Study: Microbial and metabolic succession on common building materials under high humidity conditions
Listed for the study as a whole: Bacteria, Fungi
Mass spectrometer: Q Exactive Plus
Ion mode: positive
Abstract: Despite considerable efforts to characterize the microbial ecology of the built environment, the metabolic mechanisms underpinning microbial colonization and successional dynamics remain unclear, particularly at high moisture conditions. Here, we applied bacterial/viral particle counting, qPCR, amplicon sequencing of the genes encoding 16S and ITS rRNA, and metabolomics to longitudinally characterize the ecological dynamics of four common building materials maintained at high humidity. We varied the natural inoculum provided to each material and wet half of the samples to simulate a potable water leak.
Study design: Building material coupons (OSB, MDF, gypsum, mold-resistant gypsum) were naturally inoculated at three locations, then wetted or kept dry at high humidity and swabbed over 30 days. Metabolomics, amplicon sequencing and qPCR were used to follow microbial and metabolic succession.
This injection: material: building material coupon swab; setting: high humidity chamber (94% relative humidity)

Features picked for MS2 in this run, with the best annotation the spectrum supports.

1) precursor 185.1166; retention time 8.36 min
m/z 57.034 (I 29)(C3H5O+) m/z 67.055 (I 11)(C5H7+) m/z 71.013 (I 21)(C3H3O2+) m/z 79.055 (I 32)(C6H7+) m/z 81.070 (I 12)(C6H9+) m/z 83.086 (I 19)(C6H11+) m/z 93.070 (I 63)(C7H9+ (C3H8O3 lost)) m/z 95.086 (I 14)(C7H11+ (C3H6O3 lost)) m/z 107.086 (I 20)(C8H11+ (C2H6O3 lost)) m/z 121.101 (I 100)(C9H13+ (CH2O2 + H2O lost)) m/z 131.085 (I 11)(C10H11+ (3 H2O lost)) m/z 139.111 (I 30)(C9H15O+ (CH2O2 lost)) m/z 149.096 (I 15)(C10H13O+ (2 H2O lost)) m/z 167.108 (I 18)
Which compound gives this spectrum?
The ion is C10H17O3+. (p = 1.00)

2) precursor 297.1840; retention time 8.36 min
m/z 107.049 (I 11)(C7H7O+) m/z 107.086 (I 17)(C8H11+) m/z 131.085 (I 14)(C10H11+) m/z 133.065 (I 24)(C9H9O+) m/z 145.101 (I 54)(C11H13+) m/z 157.101 (I 15)(C12H13+) m/z 195.116 (I 29)(C15H15+) m/z 209.132 (I 22)(C16H17+ (C4H8O2 lost)) m/z 233.153 (I 13)(C15H21O2+ (C5H4 lost)) m/z 236.155 (I 17)(C18H20+•) m/z 251.179 (I 97)(C19H23+ (CH2O2 lost)) m/z 252.182 (I 11) m/z 282.161 (I 19)(C19H22O2+•) m/z 297.184 (I 100)(C20H25O2+ (precursor))
Best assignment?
The ion is C20H25O2+. (p = 1.00)

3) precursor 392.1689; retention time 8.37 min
m/z 129.070 (I 3)(C10H9+) m/z 137.059 (I 100)(C8H9O2+) m/z 138.063 (I 7) m/z 149.059 (I 3)(C9H9O2+) m/z 157.064 (I 9)(C11H9O+) m/z 174.067 (I 5) m/z 175.075 (I 14)(C11H11O2+) m/z 189.091 (I 28)(C12H13O2+) m/z 233.080 (I 24)(C13H13O4+) m/z 279.100 (I 6)(C18H15O3+) m/z 311.127 (I 15)(C19H19O4+ (CH7NO3 lost)) m/z 329.137 (I 5)(C19H21O5+ (CH5NO2 lost))
Identity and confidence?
Level 3: C20H22O7 | [M+NH4]+ | Nortrachelogenin or isomer | COc1cc(CC2COC(=O)C2(O)Cc2ccc(O)c(OC)c2)ccc1O

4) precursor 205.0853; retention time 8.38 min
m/z 55.055 (I 7)(C4H7+) m/z 57.071 (I 14)(C4H9+) m/z 79.055 (I 12)(C6H7+) m/z 83.049 (I 100)(C5H7O+) m/z 87.044 (I 16)(C4H7O2+) m/z 91.055 (I 7)(C7H7+) m/z 105.070 (I 31)(C8H9+) m/z 107.086 (I 94)(C8H11+ (C4H2O3 lost)) m/z 131.085 (I 14)(C10H11+ (C2H2O3 lost)) m/z 145.101 (I 8) m/z 149.023 (I 63)(C8H5O3+ (C4H8 lost)) m/z 178.049 (I 22) m/z 187.147 (I 12) m/z 205.084 (I 9)(C12H13O3+ (precursor))
Identity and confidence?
The ion is C12H13O3+. (p = 1.00)

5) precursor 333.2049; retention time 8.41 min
m/z 95.086 (I 9)(C7H11+) m/z 107.086 (I 9)(C8H11+) m/z 149.096 (I 17)(C10H13O+) m/z 211.147 (I 12)(C16H19+) m/z 251.179 (I 34)(C19H23+ (CH6O4 lost)) m/z 252.181 (I 10) m/z 269.189 (I 82)(C19H25O+ (CH2O2 + H2O lost)) m/z 270.192 (I 20) m/z 287.199 (I 22)(C19H27O2+ (CH2O2 lost)) m/z 297.184 (I 100)(C20H25O2+ (2 H2O lost)) m/z 298.187 (I 37) m/z 315.194 (I 38)(C20H27O3+ (H2O lost)) m/z 316.197 (I 10) m/z 333.203 (I 17)(C20H29O4+ (precursor))
What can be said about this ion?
The ion is C20H29O4+. (p = 1.00)

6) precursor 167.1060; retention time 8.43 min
m/z 67.055 (I 18)(C5H7+) m/z 73.065 (I 29)(C4H9O+ (C6H6O lost)) m/z 79.055 (I 31)(C6H7+ (C4H8O2 lost)) m/z 84.960 (I 63) m/z 89.060 (I 30) m/z 93.070 (I 50)(C7H9+ (C3H6O2 lost)) m/z 107.086 (I 85)(C8H11+ (C2H4O2 lost)) m/z 109.065 (I 15)(C7H9O+ (C3H6O lost)) m/z 111.021 (I 25) m/z 121.101 (I 100)(C9H13+ (CH2O2 lost)) m/z 131.085 (I 19)(C10H11+ (2 H2O lost)) m/z 149.023 (I 46) m/z 149.096 (I 46)(C10H13O+ (H2O lost)) m/z 167.107 (I 88)(C10H15O2+ (precursor))
What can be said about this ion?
The ion is C10H15O2+. (p = 1.00)

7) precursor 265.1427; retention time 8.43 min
m/z 81.070 (I 18)(C6H9+) m/z 105.070 (I 27)(C8H9+) m/z 107.086 (I 18)(C8H11+) m/z 139.038 (I 23)(C7H7O3+) m/z 145.101 (I 17)(C11H13+) m/z 159.116 (I 24)(C12H15+) m/z 163.075 (I 17)(C10H11O2+) m/z 165.054 (I 41)(C9H9O3+) m/z 173.132 (I 31)(C13H17+ (C2H4O4 lost)) m/z 201.127 (I 51)(C14H17O+ (CH2O2 + H2O lost)) m/z 203.106 (I 36)(C13H15O2+ (C2H6O2 lost)) m/z 219.138 (I 100)(C14H19O2+ (CH2O2 lost)) m/z 247.130 (I 23) m/z 265.144 (I 94)(C15H21O4+ (precursor))
Which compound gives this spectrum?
The ion is C15H21O4+. (p = 1.00)

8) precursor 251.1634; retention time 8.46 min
m/z 57.071 (I 47)(C4H9+) m/z 67.055 (I 26)(C5H7+) m/z 83.049 (I 53)(C5H7O+) m/z 85.065 (I 79)(C5H9O+) m/z 105.070 (I 28)(C8H9+) m/z 107.085 (I 52)(C8H11+) m/z 147.080 (I 100)(C10H11O+) m/z 149.023 (I 46) m/z 177.090 (I 24)(C11H13O2+ (C4H10O lost)) m/z 187.147 (I 23)(C14H19+ (CH2O2 + H2O lost)) m/z 195.116 (I 31) m/z 205.158 (I 31)(C14H21O+ (CH2O2 lost)) m/z 209.132 (I 24) m/z 233.153 (I 33)(C15H21O2+ (H2O lost))
Which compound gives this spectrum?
The ion is C15H23O3+. (p = 1.00)

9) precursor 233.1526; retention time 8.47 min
m/z 83.049 (I 27)(C5H7O+) m/z 95.086 (I 33)(C7H11+) m/z 105.070 (I 35)(C8H9+) m/z 131.085 (I 40)(C10H11+) m/z 145.101 (I 30)(C11H13+ (C4H8O2 lost)) m/z 147.080 (I 29)(C10H11O+ (C5H10O lost)) m/z 151.075 (I 33)(C9H11O2+ (C6H10 lost)) m/z 159.116 (I 33)(C12H15+ (C3H6O2 lost)) m/z 173.080 (I 38) m/z 177.091 (I 79)(C11H13O2+ (C4H8 lost)) m/z 187.148 (I 45)(C14H19+ (CH2O2 lost)) m/z 215.142 (I 52)(C15H19O+ (H2O lost)) m/z 217.106 (I 57) m/z 233.153 (I 100)(C15H21O2+ (precursor))
Best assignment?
The ion is C15H21O2+. (p = 1.00).
Candidates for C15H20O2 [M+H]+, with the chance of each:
  Helenine, C=C1C(=O)OC2CC3(C)CCCC(C)C3=CC12 (0.30)
  Frullanolide, C=C1C(=O)OC2C3=C(C)CCCC3(C)CCC12 (0.07)
  not listed (0.63)

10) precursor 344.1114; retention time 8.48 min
m/z 115.039 (I 3) m/z 230.081 (I 39)(C13H12NO3+) m/z 231.064 (I 100)(C13H11O4+) m/z 232.068 (I 11)
What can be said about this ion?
Likely formula C18H17NO6 ([M+H]+, ion C18H18NO6+). (p = 0.93).
Candidates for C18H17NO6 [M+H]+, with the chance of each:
  Pestalamide A, CC(CC(=O)NC(=O)c1coc(Cc2ccccc2)cc1=O)C(=O)O (0.52)
  CC(CC(=O)O)C(=O)NC(=O)c1coc(Cc2ccccc2)cc1=O (in silico) (0.03)
  not listed (0.45)

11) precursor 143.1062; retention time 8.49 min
m/z 55.055 (I 63)(C4H7+ (C4H8O2 lost)) m/z 69.070 (I 30)(C5H9+ (C3H6O2 lost)) m/z 70.013 (I 30) m/z 79.018 (I 100) m/z 79.055 (I 18)(C6H7+ (C2H8O2 lost)) m/z 81.070 (I 19)(C6H9+ (C2H6O2 lost)) m/z 83.086 (I 51)(C6H11+ (C2H4O2 lost)) m/z 85.065 (I 20)(C5H9O+ (C3H6O lost)) m/z 88.023 (I 52) m/z 97.101 (I 100)(C7H13+ (CH2O2 lost)) m/z 107.086 (I 27)(C8H11+ (2 H2O lost)) m/z 125.023 (I 35) m/z 125.096 (I 33)(C8H13O+ (H2O lost)) m/z 143.106 (I 22)(C8H15O2+ (precursor))
Which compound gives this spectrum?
The ion is C8H15O2+. May be an in-source fragment. (p = 1.00)

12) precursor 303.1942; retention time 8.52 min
m/z 69.070 (I 54)(C5H9+) m/z 85.065 (I 31)(C5H9O+) m/z 111.117 (I 62)(C8H15+) m/z 131.085 (I 65)(C10H11+) m/z 133.101 (I 37)(C10H13+) m/z 143.085 (I 31)(C11H11+) m/z 145.101 (I 33)(C11H13+) m/z 171.080 (I 100)(C12H11O+) m/z 199.111 (I 35)(C14H15O+) m/z 227.142 (I 73)(C16H19O+ (C3H8O2 lost)) m/z 267.173 (I 52)(C19H23O+ (2 H2O lost)) m/z 285.184 (I 44)(C19H25O2+ (H2O lost)) m/z 286.219 (I 36) m/z 303.194 (I 57)(C19H27O3+ (precursor))
What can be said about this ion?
The ion is C19H27O3+. (p = 1.00)
